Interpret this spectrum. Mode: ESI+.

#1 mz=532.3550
# tall, >25%
347.1413 [C21H19N2O3+ (loss of C12H27N)]	403.2008 [C25H27N2O3+ (loss of C8H19N)]	404.2048	459.2664 [C29H35N2O3+ (loss of C4H11N)]
# medium, 5-25%
109.1021 [C8H13+]	140.9058	235.0576	251.1221	273.1309	291.0780	295.1275	348.1416	385.1852	404.2694 [C26H34N3O+ (loss of C7H12O2)]	435.3112	460.2664	515.3291 [C33H43N2O3+ (loss of NH3)]	516.3461
Assignment: The ion is C33H46N3O3+. Elutes at 9.6 min.

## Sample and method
Source given for the study: Homo sapiens
Acquired on: maXis
Preparation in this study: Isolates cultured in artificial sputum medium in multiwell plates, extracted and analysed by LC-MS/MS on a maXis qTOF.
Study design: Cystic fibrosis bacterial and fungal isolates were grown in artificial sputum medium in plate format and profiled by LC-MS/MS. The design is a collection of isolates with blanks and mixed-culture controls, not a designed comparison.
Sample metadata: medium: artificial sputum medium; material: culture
Title: CF Strains ASM Media
Keywords: Cystic Fibrosis, isolates, pathogen
